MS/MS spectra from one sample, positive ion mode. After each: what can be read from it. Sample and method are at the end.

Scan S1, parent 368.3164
strong (>30%): 368.316 [C22H42NO3+ precursor]
medium (5-30%): 67.055 [C5H7+] 84.081 [C5H10N+] 94.065 [C6H8N+] 95.049 [C6H7O+] 112.076 [C6H10NO+] 130.086 [C6H12NO2+] 256.264 [C16H34NO+ (loss of C6H8O2)] 350.307
weak (<5%): 57.070 [C4H9+] 69.070 [C5H9+] 70.065 [C4H8N+] 71.086 [C5H11+] 82.065 [C5H8N+] 85.102 [C6H13+] 95.086 [C7H11+] 129.850 227.230 229.958
Interpretation: The ion is C22H42NO3+. Estimated probability 1.00. It comes off at 422 s.
Chance of each structure for C22H41NO3 [M+H]+: 1-hexadecanoylpiperidine-4-carboxylic acid, CCCCCCCCCCCCCCCC(=O)N1CCC(C(=O)O)CC1, p=19%; CCCCCCCCCCCCCCCC(=O)NC1CCC(C(=O)O)C1 (in silico), p=11%; not listed, p=70%

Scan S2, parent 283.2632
strong (>30%): 55.055 [C4H7+] 57.034 [C3H5O+] 57.070 [C4H9+] 67.055 [C5H7+] 69.070 [C5H9+] 71.086 [C5H11+] 81.070 [C6H9+] 83.086 [C6H11+] 85.101 [C6H13+ (loss of C12H22O2)] 95.086 [C7H11+ (loss of C11H24O2)] 99.081 [C6H11O+ (loss of C12H24O)] 109.101 [C8H13+ (loss of C10H22O2)] 113.096 [C7H13O+ (loss of C11H22O)] 125.096 [C8H13O+ (loss of C10H22O)] 127.112 [C8H15O+ (loss of C10H20O)] 141.127 [C9H17O+ (loss of C9H18O)] 265.253 [C18H33O+ (loss of H2O)]
medium (5-30%): 55.018 [C3H3O+] 93.070 [C7H9+ (loss of C11H26O2)] 97.101 [C7H13+ (loss of C11H22O2)] 121.101 [C9H13+ (loss of C9H22O2)] 135.117 [C10H15+ (loss of C8H20O2)]
Interpretation: C18H35O2+; most likely C18H34O2 as [M+H]+. No structure assigned. Estimated probability 0.78. It comes off at 425 s.

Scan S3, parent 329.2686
strong (>30%): 57.070 [C4H9+] 69.070 [C5H9+] 81.070 [C6H9+] 83.086 [C6H11+] 93.070 [C7H9+] 95.086 [C7H11+] 97.101 [C7H13+] 107.085 [C8H11+] 109.101 [C8H13+] 121.101 [C9H13+] 135.117 [C10H15+ (loss of C9H22O4)] 149.133 [C11H17+ (loss of C8H20O4)] 219.211 [C16H27+ (loss of C3H10O4)] 237.221 [C16H29O+ (loss of C3H8O3)] 311.258 [C19H35O3+ (loss of H2O)]
medium (5-30%): 55.055 [C4H7+] 67.055 [C5H7+] 71.086 [C5H11+] 97.065 [C6H9O+] 123.117 [C9H15+] 137.133 [C10H17+ (loss of C9H20O4)] 163.148 [C12H19+ (loss of C7H18O4)]
Interpretation: C19H37O4+; most likely C19H36O4 as [M+H]+. No structure assigned. Class: Glycerolipids. Estimated probability 0.97. It comes off at 427 s.

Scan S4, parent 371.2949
strong (>30%): 99.081 [C6H11O+] 353.284 [C25H37O+ (loss of H2O)]
medium (5-30%): 81.070 [C6H9+] 93.070 [C7H9+] 95.086 [C7H11+] 107.086 [C8H11+] 109.101 [C8H13+] 121.101 [C9H13+] 133.101 [C10H13+] 135.117 [C10H15+] 145.102 [C11H13+] 159.117 [C12H15+] 161.133 [C12H17+] 173.132 [C13H17+ (loss of C12H22O2)] 200.071 201.074 213.164 [C16H21+ (loss of C9H18O2)] 227.180 [C17H23+ (loss of C8H16O2)] 253.195 [C19H25+ (loss of C6H14O2)] 335.273 [C25H35+ (loss of 2 H2O)] 353.239 371.295 [C25H39O2+ precursor]
Interpretation: The ion is C25H39O2+. Class: Steroids and steroid derivatives. Estimated probability 1.00. It comes off at 427 s.

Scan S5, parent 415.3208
strong (>30%): 119.086 [C9H11+] 415.321 [C27H43O3+ precursor]
medium (5-30%): 69.070 [C5H9+] 81.070 [C6H9+] 83.086 [C6H11+] 95.086 [C7H11+] 107.086 [C8H11+] 275.165 [C17H23O3+ (loss of C10H20)] 289.216 [C19H29O2+ (loss of C8H14O)]
weak (<5%): 57.070 71.086 93.070 [C7H9+] 103.029 123.116 [C9H15+] 169.101 [C13H13+] 197.081 211.149 379.298 [C27H39O+ (loss of 2 H2O)] 397.308
Interpretation: The ion is C27H43O3+. Estimated probability 1.00. It comes off at 431 s.

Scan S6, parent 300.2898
strong (>30%): 62.061 [C2H8NO+]
medium (5-30%): 57.070 [C4H9+] 71.086 [C5H11+] 85.101 [C6H13+] 95.086 [C7H11+] 282.279 [C18H36NO+ (loss of H2O)] 283.262 300.291 [C18H38NO2+ precursor]
weak (<5%): 57.034 69.070 [C5H9+] 81.070 [C6H9+] 83.086 [C6H11+] 109.101 [C8H13+ (loss of C10H25NO2)]
Interpretation: Putatively Palmitoylethanolamide (C18H37NO2, [M+H]+): CCCCCCCCCCCCCCCC(=O)NCCO In shorthand, NAE 16:0. The spectrum does not place double bonds or branches. Belongs to Organic acids and derivatives > Carboximidic acids and derivatives. It comes off at 440 s.

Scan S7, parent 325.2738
strong (>30%): 69.070 [C5H9+] 81.070 [C6H9+] 95.086 [C7H11+] 325.274 [C20H37O3+ precursor]
medium (5-30%): 55.055 [C4H7+] 57.034 [C3H5O+] 57.070 [C4H9+] 67.055 [C5H7+] 71.086 [C5H11+] 83.086 [C6H11+] 85.102 [C6H13+] 93.070 [C7H9+] 97.065 [C6H9O+] 97.101 [C7H13+] 107.085 [C8H11+] 109.101 [C8H13+] 121.101 [C9H13+] 123.117 [C9H15+] 135.117 [C10H15+ (loss of C10H22O3)] 149.133 [C11H17+ (loss of C9H20O3)] 157.101 [C12H13+ (loss of C8H24O3)] 271.003
Interpretation: The ion is C20H37O3+. Class: Glycerolipids. Estimated probability 1.00. It comes off at 450 s.

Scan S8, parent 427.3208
strong (>30%): 69.070 [C5H9+] 83.086 [C6H11+] 427.317 [C28H43O3+ precursor]
medium (5-30%): 55.055 [C4H7+] 57.070 [C4H9+] 81.070 [C6H9+] 93.070 [C7H9+] 95.086 [C7H11+] 107.086 [C8H11+] 109.101 [C8H13+] 119.086 [C9H11+] 121.102 [C9H13+] 123.117 [C9H15+] 133.101 [C10H13+] 135.116 [C10H15+] 147.117 [C11H15+] 159.117 [C12H15+] 161.132 [C12H17+] 163.149 [C12H19+] 267.174 [C19H23O+ (loss of C9H20O2)] 285.185 409.308
Interpretation: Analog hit: Ergosterol peroxide | CC(C)C(C)C=CC(C)C1CCC2C1(C)CCC1C23C=CC2(CC(O)CCC12C)OO3 | [M+H]+ | delta -2.0157 | -H2. 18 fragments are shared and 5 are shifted. Ion C28H43O3+, neutral C28H42O3. The scaffold is a hypothesis. It comes off at 453 s.

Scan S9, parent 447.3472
strong (>30%): 447.347 [C28H47O4+ precursor]
medium (5-30%): 181.049 [C9H9O4+] 195.065 [C10H11O4+] 209.081 [C11H13O4+] 223.097 [C12H15O4+] 237.112 [C13H17O4+] 251.128 [C14H19O4+ (loss of C14H28)] 265.143 [C15H21O4+ (loss of C13H26)]
weak (<5%): 54.015 57.070 [C4H9+] 67.072 71.086 [C5H11+] 85.101 [C6H13+] 109.102 [C8H13+] 279.159 [C16H23O4+ (loss of C12H24)] 293.176 314.706 377.269 [C23H37O4+ (loss of C5H10)] 378.454
Interpretation: The ion is C28H47O4+. Estimated probability 0.93. It comes off at 474 s.

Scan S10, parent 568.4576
strong (>30%): 102.091 [C5H12NO+] 123.117 [C9H15+] 311.295 [C20H39O2+] 368.352 [C23H46NO2+]
medium (5-30%): 81.070 [C6H9+] 256.824 339.013 568.456 [C33H62NO6+ precursor]
Interpretation: The ion is C33H62NO6+. Class: Fatty Acyls. Estimated probability 0.99. It comes off at 493 s.

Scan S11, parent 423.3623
strong (>30%): 69.070 [C5H9+] 81.070 [C6H9+] 83.086 [C6H11+] 95.086 [C7H11+] 107.085 [C8H11+] 109.101 [C8H13+] 119.086 [C9H11+] 121.101 [C9H13+] 123.117 [C9H15+] 135.117 [C10H15+] 175.148 [C13H19+] 177.164 [C13H21+] 187.148 [C14H19+] 193.158 [C13H21O+]
medium (5-30%): 79.006 91.032 137.133 [C10H17+] 147.117 [C11H15+] 149.132 [C11H17+] 191.179 [C14H23+] 229.198 235.729
Interpretation: The ion is C30H47O+. Class: Prenol lipids. Estimated probability 0.95. It comes off at 518 s.

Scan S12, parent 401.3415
strong (>30%): 401.342 [C27H45O2+ precursor]
medium (5-30%): 81.070 [C6H9+] 83.086 [C6H11+] 95.086 [C7H11+] 107.086 [C8H11+] 109.102 [C8H13+] 159.116 [C12H15+] 175.112 [C12H15O+] 365.321 [C27H41+ (loss of 2 H2O)] 383.332 [C27H43O+ (loss of H2O)]
weak (<5%): 57.070 [C4H9+] 69.070 [C5H9+] 71.086 97.101 121.101 [C9H13+] 123.117 [C9H15+] 133.101 [C10H13+] 135.117 [C10H15+] 145.101 [C11H13+] 147.117 [C11H15+] 157.101 [C12H13+] 163.112 [C11H15O+]
Interpretation: [M+H]+, C27H44O2, CC(C)CCCC(C)C1CCC2C3C(=O)C=C4CC(O)CCC4(C)C3CCC12C, 7-Oxocholesterol [level 2]. (Lipids and lipid-like molecules / Steroids and steroid derivatives). It comes off at 532 s.

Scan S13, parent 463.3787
strong (>30%): 57.070 [C4H9+] 71.086 [C5H11+] 127.075 [C7H11O2+] 139.076 [C8H11O2+] 445.368 [C29H49O3+ (loss of H2O)]
medium (5-30%): 69.070 [C5H9+] 81.070 [C6H9+] 83.086 [C6H11+] 85.101 [C6H13+] 95.086 [C7H11+] 97.101 [C7H13+] 109.065 [C7H9O+] 109.101 [C8H13+] 111.117 [C8H15+] 123.081 [C8H11O+] 125.060 [C7H9O2+] 167.070 [C9H11O3+] 177.091 [C11H13O2+] 319.300 [C22H39O+ (loss of C7H12O3)] 347.331 [C24H43O+ (loss of C5H8O3)] 417.375 463.376 [C29H51O4+ precursor]
Interpretation: The ion is C29H51O4+. Estimated probability 0.98. It comes off at 555 s.

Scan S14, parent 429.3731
strong (>30%): 429.374 [C29H49O2+ precursor]
medium (5-30%): 55.055 [C4H7+] 69.070 [C5H9+] 71.086 [C5H11+] 81.070 [C6H9+] 83.000 83.086 [C6H11+] 85.102 [C6H13+] 95.086 [C7H11+] 97.101 [C7H13+] 109.101 [C8H13+] 109.872 119.086 [C9H11+] 121.101 [C9H13+] 135.117 [C10H15+] 157.101 [C12H13+] 175.112 [C12H15O+] 196.763 250.082 355.369 393.352 [C29H45+ (loss of 2 H2O)] 411.363 [C29H47O+ (loss of H2O)]
Interpretation: The ion is C29H49O2+. Class: Steroids and steroid derivatives. Estimated probability 0.99. It comes off at 559 s.

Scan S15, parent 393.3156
strong (>30%): 69.070 [C5H9+] 268.182 [C19H24O+•] 393.315 [C28H41O+ precursor]
medium (5-30%): 57.070 [C4H9+] 83.086 [C6H11+] 253.158 269.190 [C19H25O+ (loss of C9H16)]
weak (<5%): 81.070 [C6H9+] 95.085 [C7H11+] 109.101 [C8H13+] 197.132 [C15H17+ (loss of C13H24O)] 267.177
Interpretation: The ion is C28H41O+. Class: Steroids and steroid derivatives. Estimated probability 0.91. It comes off at 582 s.

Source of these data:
Source given for the study: environmental samples
MS platform: Q Exactive
Study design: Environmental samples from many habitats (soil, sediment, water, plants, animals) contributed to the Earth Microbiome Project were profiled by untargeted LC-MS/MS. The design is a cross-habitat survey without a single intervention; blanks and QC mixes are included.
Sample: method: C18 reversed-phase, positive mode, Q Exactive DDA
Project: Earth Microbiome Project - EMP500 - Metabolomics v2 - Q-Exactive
